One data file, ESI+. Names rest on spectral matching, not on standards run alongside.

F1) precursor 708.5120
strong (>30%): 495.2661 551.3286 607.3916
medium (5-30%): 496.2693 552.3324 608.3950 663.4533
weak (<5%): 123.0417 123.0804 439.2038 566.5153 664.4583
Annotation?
No annotation. RT 8.4 min.

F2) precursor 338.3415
strong (>30%): 109.1013 [C8H13+] 135.1169 [C10H15+] 303.3051 [C22H39+ loss of H2O + NH3] 321.3155 [C22H41O+ loss of NH3] 338.3419 [precursor]
medium (5-30%): 111.1169 [C8H15+] 114.0914 [C6H12NO+] 121.1012 [C9H13+] 123.0804 123.1169 [C9H15+] 125.0961 [C8H13O+] 128.1070 [C7H14NO+] 137.1324 [C10H17+] 142.1227 [C8H16NO+ loss of C14H28] 149.1326 [C11H17+ loss of C11H27NO] 163.1481 [C12H19+ loss of C10H25NO] 209.0788 304.3083
Best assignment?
C22H43NO, [M+H]+: FA 22:1 amide or an isomer (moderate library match). The chain is known only by its carbons and double bonds. Belongs to fatty acid amide. RT 8.5 min.

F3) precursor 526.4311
strong (>30%): 133.0860 327.2016 [C14H31O8+ loss of C13H29N]
medium (5-30%): 177.1122 239.1491 [C10H23O6+] 283.1754 [C12H27O7+]
weak (<5%): 134.0893 221.1384
What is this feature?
Likely formula C27H56O8 ([M+NH4]+, ion C27H60NO8+). Likely class: Organooxygen compounds. Estimated probability 0.98. RT 8.0 min.
Chance of each structure for C27H56O8 [M+NH4]+: CCCCCCCCCCCCCOCCOCCOCCOCCOCCOCCOCCO 0.17; CCCCCCCCCCCC(C)OCCOCCOCCOCCOCCOCCOCCO (in silico) 0.09; not listed 0.74

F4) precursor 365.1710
strong (>30%): 365.1710 [precursor]
medium (5-30%): 135.0440 [C8H7O2+] 174.1126 [C8H16NO3+ loss of C10H9NO3] 235.1078 [C12H15N2O3+ loss of C6H10O3]
weak (<5%): 101.0597 [C5H9O2+] 113.0597 [C6H9O2+] 115.0755 [C6H11O2+] 123.0804 [C8H11O+] 130.0863 [C6H12NO2+] 148.0965 [C6H14NO3+] 190.0864 [C11H12NO2+ loss of C7H13NO4] 192.0656 [C10H10NO3+ loss of C8H15NO3] 218.0811 [C12H12NO3+ loss of C6H13NO3] 231.1342 [C10H19N2O4+ loss of C8H6O2] 236.0919 [C12H14NO4+ loss of C6H11NO2] 236.1116 319.1653 [C17H23N2O4+ loss of CH2O2] 321.1445 [C16H21N2O5+ loss of C2H4O]
What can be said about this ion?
Likely formula C18H24N2O6 ([M+H]+, ion C18H25N2O6+). Likely class: Carboxylic acids and derivatives. Estimated probability 0.84. RT 4.3 min.

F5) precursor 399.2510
strong (>30%): 199.0731 [C6H16O5P+]
medium (5-30%): 101.0963 109.1012 111.0804 123.0416 123.0806 124.9999 [C2H6O4P+] 143.0106 [C2H8O5P+] 169.0857 299.1620 [C12H28O6P+ loss of C6H12O]
weak (<5%): 101.0597 111.0443 121.1012 123.1169 137.0963 139.1119 200.0766 209.0790
What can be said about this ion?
Tentative: Tri(butoxyethyl)phosphate (C18H39O7P, [M+H]+), CCCCOCCOP(=O)(OCCOCCCC)OCCOCCCC, or a close isomer. Class: Organic phosphoric acids and derivatives. RT 7.5 min.

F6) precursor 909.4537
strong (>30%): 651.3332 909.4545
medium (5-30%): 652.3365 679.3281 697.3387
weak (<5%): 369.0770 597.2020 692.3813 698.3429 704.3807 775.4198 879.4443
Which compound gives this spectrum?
Unknown. RT 8.7 min.

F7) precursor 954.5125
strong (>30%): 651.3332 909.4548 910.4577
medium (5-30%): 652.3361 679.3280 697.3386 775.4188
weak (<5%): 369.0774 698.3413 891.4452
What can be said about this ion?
Not annotated. RT 8.8 min.

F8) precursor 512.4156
strong (>30%): 133.0860 [C6H13O3+] 327.2014 [C14H31O8+ loss of C12H27N]
medium (5-30%): 177.1122 [C8H17O4+] 239.1489 [C10H23O6+] 283.1753 [C12H27O7+]
weak (<5%): 134.0892 221.1385 [C10H21O5+] 328.2054
Which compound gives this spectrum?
Likely formula C26H54O8 ([M+NH4]+, ion C26H58NO8+). Likely class: Organooxygen compounds. Estimated probability 0.96. RT 7.8 min.
Chance of each structure for C26H54O8 [M+NH4]+: Dodecylheptaglycol, CCCCCCCCCCCCOCCOCCOCCOCCOCCOCCOCCO 0.38; CCCCCCCCCCC(C)OCCOCCOCCOCCOCCOCCOCCO (in silico) 0.04; CCCCCCCC(CCCC)OCCOCCOCCOCCOCCOCCOCCO 0.04; not listed 0.54

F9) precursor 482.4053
strong (>30%): 133.0859 177.1122 283.1753 [C12H27O7+ loss of C13H29N]
medium (5-30%): 195.1228 [C8H19O5+] 239.1490 [C10H23O6+] 284.1787
weak (<5%): 134.0893
What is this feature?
Likely formula C25H52O7 ([M+NH4]+, ion C25H56NO7+). Likely class: Organooxygen compounds. Estimated probability 0.90. RT 8.0 min.
Chance of each structure for C25H52O7 [M+NH4]+: CCCCCCCCCCCCCOCCOCCOCCOCCOCCOCCO 0.24; CCCCCCCCCCCC(C)OCCOCCOCCOCCOCCOCCO (in silico) 0.08; not listed 0.68

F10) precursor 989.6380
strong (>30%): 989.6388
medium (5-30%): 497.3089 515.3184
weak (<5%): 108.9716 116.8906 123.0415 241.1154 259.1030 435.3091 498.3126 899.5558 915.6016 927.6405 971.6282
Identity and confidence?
No annotation. RT 7.7 min.

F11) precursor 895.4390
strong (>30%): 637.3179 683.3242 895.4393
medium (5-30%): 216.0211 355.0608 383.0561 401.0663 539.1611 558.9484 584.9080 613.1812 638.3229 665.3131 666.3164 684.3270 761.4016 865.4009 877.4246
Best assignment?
Unknown. RT 8.7 min.

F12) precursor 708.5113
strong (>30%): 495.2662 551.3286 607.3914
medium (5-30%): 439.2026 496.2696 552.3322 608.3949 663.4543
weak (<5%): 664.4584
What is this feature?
Not annotated. RT 8.5 min.

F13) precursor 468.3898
strong (>30%): 133.0860 177.1122 283.1753 [C12H27O7+ loss of C12H27N]
medium (5-30%): 195.1228 [C8H19O5+] 239.1490 [C10H23O6+] 284.1791
weak (<5%): 134.0892
What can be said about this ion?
Likely formula C24H50O7 ([M+NH4]+, ion C24H54NO7+). Likely class: Organooxygen compounds. Estimated probability 0.96. RT 7.8 min.
Chance of each structure for C24H50O7 [M+NH4]+: Hexaethylene glycol monododecyl ether, CCCCCCCCCCCCOCCOCCOCCOCCOCCOCCO 0.30; CCCCCCCCCCC(C)OCCOCCOCCOCCOCCOCCO (in silico) 0.07; CC(C)CC(C)CC(CC(C)C)OCCOCCOCCOCCOCCOCCO 0.07; not listed 0.56

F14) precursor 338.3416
strong (>30%): 109.1013 [C8H13+] 135.1168 [C10H15+] 303.3046 [C22H39+ loss of H2O + NH3] 321.3153 [C22H41O+ loss of NH3] 338.3419 [precursor]
medium (5-30%): 100.0756 [C5H10NO+] 111.0804 [C7H11O+] 111.1169 [C8H15+] 114.0914 [C6H12NO+] 121.1012 [C9H13+] 123.1169 [C9H15+] 125.0959 [C8H13O+] 125.1324 [C9H17+] 128.1071 [C7H14NO+] 139.1116 [C9H15O+ loss of C13H29N] 149.1327 [C11H17+ loss of C11H27NO] 163.1482 [C12H19+ loss of C10H25NO] 304.3079
Best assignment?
Likely formula C22H43NO ([M+H]+, ion C22H44NO+). Likely class: Fatty Acyls. Estimated probability 0.88. RT 8.9 min.

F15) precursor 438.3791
strong (>30%): 133.0859 239.1490 [C10H23O6+ loss of C13H29N]
medium (5-30%): 151.0965 [C6H15O4+] 177.1122 195.1228 [C8H19O5+] 240.1524
weak (<5%): 134.0892
What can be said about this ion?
Likely formula C23H48O6 ([M+NH4]+, ion C23H52NO6+). Likely class: Organooxygen compounds. Estimated probability 0.92. RT 8.0 min.
Chance of each structure for C23H48O6 [M+NH4]+: 2-[2-[2-[2-(2-tridecoxyethoxy)ethoxy]ethoxy]ethoxy]ethanol, CCCCCCCCCCCCCOCCOCCOCCOCCOCCO 0.13; CCCCCCCCCCCC(C)OCCOCCOCCOCCOCCO (in silico) 0.12; not listed 0.75

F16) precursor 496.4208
strong (>30%): 133.0860 177.1122 283.1753 [C12H27O7+]
medium (5-30%): 195.1227 [C8H19O5+] 239.1491 [C10H23O6+]
weak (<5%): 123.0417 134.0893 284.1790
Which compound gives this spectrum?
Likely formula C26H54O7 ([M+NH4]+, ion C26H58NO7+). Likely class: Organooxygen compounds. Estimated probability 0.95. RT 8.3 min.
Chance of each structure for C26H54O7 [M+NH4]+: 3,6,9,12,15,18-Hexaoxadotriacontan-1-ol, CCCCCCCCCCCCCCOCCOCCOCCOCCOCCOCCO 0.43; CCCCCCCCCCCCC(C)OCCOCCOCCOCCOCCOCCO (in silico) 0.07; not listed 0.50

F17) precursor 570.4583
strong (>30%): 133.0860 [C6H13O3+]
medium (5-30%): 177.1122 [C8H17O4+] 327.2016 [C14H31O8+] 371.2280 [C16H35O9+ loss of C13H29N]
weak (<5%): 134.0892 221.1385 [C10H21O5+] 283.1755 [C12H27O7+]
Which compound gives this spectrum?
Likely formula C29H60O9 ([M+NH4]+, ion C29H64NO9+). Likely class: Organooxygen compounds. Estimated probability 0.92. RT 8.0 min.
Chance of each structure for C29H60O9 [M+NH4]+: CCCCCCCCCCCC(C)OCCOCCOCCOCCOCCOCCOCCOCCO 0.27; CCCCCCCCCCCCCOCCOCCOCCOCCOCCOCCOCCOCCO 0.18; not listed 0.55

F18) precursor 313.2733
strong (>30%): 313.2739 [precursor]
medium (5-30%): 109.1013 [C8H13+] 279.2322 [C18H31O2+ loss of CH6O]
weak (<5%): 109.0647 [C7H9O+] 111.0804 [C7H11O+] 111.1168 [C8H15+] 113.0596 [C6H9O2+] 121.1011 [C9H13+ loss of C10H24O3] 123.0804 [C8H11O+ loss of C11H26O2] 123.1168 [C9H15+ loss of C10H22O3] 137.1326 [C10H17+ loss of C9H20O3] 149.1328 [C11H17+ loss of C8H20O3] 151.1483 [C11H19+ loss of C8H18O3] 155.1065 [C9H15O2+ loss of C10H22O] 169.0862 181.0835 239.2371 [C16H31O+ loss of C3H6O2] 255.1216
What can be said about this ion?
The ion is C19H37O3+. Estimated probability 0.92. RT 7.3 min.

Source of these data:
Sample origin: Mycobacterium sp. BK558
MS platform: Q Exactive
Sample metadata: medium: R2A; extract: methanol-water (1:1); strain: Mycobacterium sp. BK558; method: C18 reverse phase, positive mode, Q Exactive; material: culture supernatant
Dataset: Populus trees 153 microbial isolates
Repository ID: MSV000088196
